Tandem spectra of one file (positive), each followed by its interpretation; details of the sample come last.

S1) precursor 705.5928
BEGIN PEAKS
    (66.912,9)
    (84.088,10)
    (120.077,9)
    (129.101,11) = C6H13N2O+
    (172.042,10)
    (176.070,19) = C10H10NO2+
    (184.074,100)
    (185.081,30)
    (186.076,9)
    (201.007,9)
    (203.121,11)
    (206.989,12)
    (227.052,9)
    (247.018,10)
    (249.119,11)
    (263.099,10)
    (282.140,10)
    (291.183,8) = C13H28N2O3P+
    (305.969,9)
    (328.772,10)
    (358.808,8)
    (385.870,10)
    (397.173,8)
    (409.875,9)
    (434.800,8)
    (463.833,11)
    (476.323,11)
    (500.075,10)
    (529.062,8)
    (530.916,10)
    (537.380,12)
    (550.258,9)
    (561.527,12)
    (566.543,10)
    (644.015,9)
    (703.573,16)
END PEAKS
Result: Fragments are those of a sphingomyelin. Mass fits SM 34:0;O2, C39H81N2O6P, as [M+H]+. Retention 6.2 min.

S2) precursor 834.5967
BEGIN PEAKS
    (81.888,11)
    (104.106,9) = C5H14NO+
    (164.915,9)
    (167.211,9)
    (174.181,9)
    (183.943,8)
    (184.074,100)
    (185.074,19)
    (243.168,14)
    (343.244,9) = C26H31+
    (350.977,8)
    (367.155,9) = C22H23O5+
    (428.926,9)
    (463.961,10)
    (472.997,11)
    (473.135,8)
    (532.098,10)
    (551.909,11)
    (570.268,8)
    (576.232,8)
    (581.320,10) = C31H50O8P+
    (589.091,8)
    (606.789,9)
    (630.656,8)
    (638.011,9)
    (647.506,9)
    (722.491,8)
    (726.553,10)
    (748.480,12)
    (774.501,8)
    (780.545,25) = C48H77O6P+•
    (781.561,10) = C44H80NO8P+•
    (815.585,8)
    (819.569,8)
    (831.543,13)
    (834.600,8) = precursor
END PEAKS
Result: Fragments are those of a phosphatidylcholine. Mass fits PC 40:6, C48H84NO8P, as [M+H]+. Sum composition; the individual chains are not resolved. Retention 8.0 min.

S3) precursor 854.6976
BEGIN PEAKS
    (86.094,14)
    (184.072,100)
    (185.074,11)
    (186.070,11)
    (186.230,13)
    (282.290,12)
    (295.965,14)
    (304.014,11)
    (342.118,12)
    (357.322,18)
    (419.994,15)
    (420.324,14)
    (445.065,10)
    (468.257,10)
    (495.214,10)
    (502.380,11)
    (503.374,12)
    (625.942,11)
    (636.214,10)
    (651.553,12)
    (668.591,12)
    (669.460,11)
    (682.536,16)
    (683.751,11)
    (721.524,14)
    (739.566,10) = C43H80O7P+ (loss of C7H17N)
    (780.539,11)
    (781.567,10)
    (783.573,11)
    (789.544,11)
    (790.574,10)
    (797.497,12)
    (797.592,11)
    (809.035,13)
    (849.985,14)
    (854.692,11) = precursor
END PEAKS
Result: Level 3: PC O-42:3 | C50H96NO7P | [M+H]+. Only the total of carbons and double bonds is known. Retention 8.2 min.

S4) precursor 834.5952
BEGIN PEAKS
    (82.875,10)
    (97.900,6)
    (125.001,7)
    (146.987,9)
    (161.965,6)
    (184.073,100)
    (185.078,11)
    (239.146,6)
    (311.302,7)
    (330.294,6)
    (353.286,8) = C25H37O+
    (360.040,11)
    (422.262,6)
    (437.187,7)
    (472.223,6)
    (483.981,7)
    (488.048,7)
    (502.322,8)
    (575.192,6)
    (597.516,8)
    (598.469,6)
    (647.481,8) = C39H68O5P+ (loss of C9H17NO3)
    (649.504,7)
    (689.680,7)
    (721.476,9) = C41H70O8P+ (loss of C7H15N)
    (722.460,8)
    (771.496,12)
    (773.511,8)
    (774.519,8)
    (780.549,41) = C44H79NO8P+ (loss of C4H6)
    (781.541,21)
    (781.645,7)
    (784.576,7)
    (830.687,6)
    (832.711,6)
    (834.604,11) = precursor
END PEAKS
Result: Level 3: PC 40:6 | C48H84NO8P | [M+H]+. Retention 9.2 min.

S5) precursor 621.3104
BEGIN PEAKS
    (92.056,7)
    (124.085,7)
    (143.083,7)
    (159.079,9)
    (175.026,7)
    (184.890,8)
    (193.040,17)
    (213.162,19) = C16H21+
    (214.172,8)
    (215.145,15)
    (223.051,47)
    (224.054,16)
    (243.176,7) = C17H23O+
    (246.977,7)
    (271.205,22) = C19H27O+
    (271.241,8) = C20H31+
    (272.204,10)
    (279.115,77) = C15H20O3P+
    (280.117,16)
    (295.114,13)
    (297.124,16) = C15H22O4P+
    (335.175,25)
    (336.184,13) = C19H29O3P+•
    (349.965,7)
    (397.060,13) = C17H19O7P2+
    (433.152,7) = C19H31O7P2+ (loss of C14H20)
    (450.530,8)
    (453.123,60) = C21H27O7P2+ (loss of C12H24)
    (454.123,16)
    (473.123,7)
    (509.185,100) = C25H35O7P2+ (loss of C8H16)
    (509.281,8)
    (510.187,21)
    (565.243,19)
    (566.245,15)
    (621.303,28)
END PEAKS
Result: Ion C33H51O7P2+, likely [M+H]+ of C33H50O7P2; structure open. Retention 9.7 min.
Candidates for C33H50O7P2 [M+H]+, with the chance of each: 0.45 CC(C)(C)c1ccc(OP2OCC3(CO2)COP(=O)(Oc2ccc(C(C)(C)C)cc2C(C)(C)C)OC3)c(C(C)(C)C)c1; 0.55 not listed

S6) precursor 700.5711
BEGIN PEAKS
    (81.036,3)
    (97.032,3)
    (107.087,3)
    (115.076,3)
    (126.938,3)
    (184.078,4)
    (240.069,3)
    (252.272,9)
    (253.148,3)
    (256.266,3)
    (264.268,100) = C18H34N+
    (265.270,38)
    (282.280,15) = C18H36NO+
    (502.494,15)
    (503.497,4)
    (504.506,8)
    (520.506,18) = C34H66NO2+ (loss of C6H12O6)
    (521.512,15)
    (682.562,6) = C40H76NO7+ (loss of H2O)
    (683.562,6)
    (684.576,4)
    (698.536,3)
END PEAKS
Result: HexCer 18:1;O2/16:0, C40H77NO8, [M+H]+; hexosylceramide by its class-specific fragments. Retention 10.8 min.

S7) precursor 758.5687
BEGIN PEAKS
    (117.094,13)
    (183.078,9) = C6H16O4P+
    (184.072,100)
    (185.075,8)
    (195.143,9)
    (200.965,10)
    (201.949,11)
    (203.177,10)
    (204.179,11)
    (206.141,8)
    (208.892,8)
    (216.921,8)
    (224.895,8)
    (226.952,9)
    (252.870,8)
    (298.031,9)
    (302.681,11)
    (302.830,8)
    (323.062,10)
    (328.772,10)
    (335.867,9)
    (346.911,8)
    (359.199,8)
    (382.852,9)
    (400.997,8)
    (463.200,9)
    (496.334,10) = C28H49O5P+•
    (498.183,8)
    (518.815,8)
    (559.083,8)
    (570.962,9)
    (601.396,9)
    (615.547,8) = C37H76O4P+ (loss of C5H5NO4)
    (681.934,9)
    (719.502,8)
    (758.579,13)
END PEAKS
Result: PC 34:2, C42H80NO8P, [M+H]+; phosphatidylcholine by its class-specific fragments. Retention 11.2 min.

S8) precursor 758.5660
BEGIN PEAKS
    (80.950,17)
    (89.059,14)
    (102.058,14)
    (135.078,12)
    (157.119,17)
    (184.074,100)
    (216.927,16)
    (218.919,11)
    (226.948,14)
    (233.026,15)
    (258.007,13)
    (261.088,16) = C11H18O5P+
    (270.234,15)
    (283.835,13)
    (286.968,12)
    (299.071,14)
    (312.780,14)
    (325.869,14)
    (340.968,13)
    (344.859,14)
    (358.951,11)
    (361.293,14) = C20H41O5+
    (366.987,11)
    (421.853,12)
    (439.226,13)
    (456.915,13)
    (480.275,13) = C22H43NO8P+
    (483.845,13)
    (501.213,16)
    (523.221,12)
    (530.641,12)
    (535.487,12)
    (554.944,12)
    (584.810,15)
    (645.556,16) = C38H78O5P+ (loss of C4H3NO3)
    (662.493,11) = C39H69NO5P+ (loss of C3H12O3)
END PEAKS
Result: PC 34:2, C42H80NO8P, [M+H]+; phosphatidylcholine by its class-specific fragments. Only the total of carbons and double bonds is known. Retention 11.6 min.

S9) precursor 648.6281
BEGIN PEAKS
    (88.968,11)
    (115.074,15)
    (130.059,14)
    (140.906,11)
    (143.066,11)
    (153.917,15)
    (161.129,18)
    (165.102,12)
    (168.037,12)
    (198.020,13)
    (212.204,13)
    (213.117,16)
    (235.142,13)
    (239.140,12)
    (252.266,22)
    (255.116,11)
    (262.822,13)
    (264.269,100) = C18H34N+
    (265.270,13)
    (269.238,18)
    (282.278,19) = C18H36NO+
    (282.316,12) = C19H40N+
    (283.282,13)
    (296.338,11)
    (341.314,11)
    (378.853,11)
    (405.344,11)
    (449.303,13)
    (522.612,12)
    (559.459,16)
    (579.520,11)
    (587.542,22)
    (589.483,11)
    (612.600,13)
    (613.608,13)
    (630.616,11) = C42H80NO2+ (loss of H2O)
END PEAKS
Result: Head-group and chain ions give ceramide: Cer 18:1;O2/24:1, C42H81NO3, [M+H]+. Retention 11.8 min.

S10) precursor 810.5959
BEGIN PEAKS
    (53.980,11)
    (86.098,13)
    (106.951,13)
    (125.000,12) = C2H6O4P+
    (184.072,100)
    (184.111,14) = C13H14N+
    (185.076,11)
    (190.097,11)
    (199.996,9) = C3H7NO7P+
    (205.077,9)
    (208.002,12)
    (217.055,10)
    (279.260,9)
    (325.069,11)
    (338.846,10)
    (339.295,9)
    (454.733,9)
    (464.342,11) = C28H49O3P+•
    (474.195,9)
    (496.245,10)
    (518.769,10)
    (528.339,11)
    (542.775,9)
    (549.315,9)
    (549.399,10)
    (571.769,9)
    (623.509,9)
    (625.509,19) = C40H67NO4+•
    (626.494,9) = C36H69NO5P+ (loss of C10H16O3)
    (631.500,12)
    (667.753,10)
    (688.641,9)
    (727.795,9)
    (747.491,11)
    (808.603,10)
    (810.599,28) = precursor
END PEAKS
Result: Level 3: PC 38:4 | C46H84NO8P | [M+H]+. Retention 13.3 min.

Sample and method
Species: Homo sapiens
Instrument: maXis
Method: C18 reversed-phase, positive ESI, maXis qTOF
Material: sputum
Study: Cross Sectional CF Sputum Samples
MassIVE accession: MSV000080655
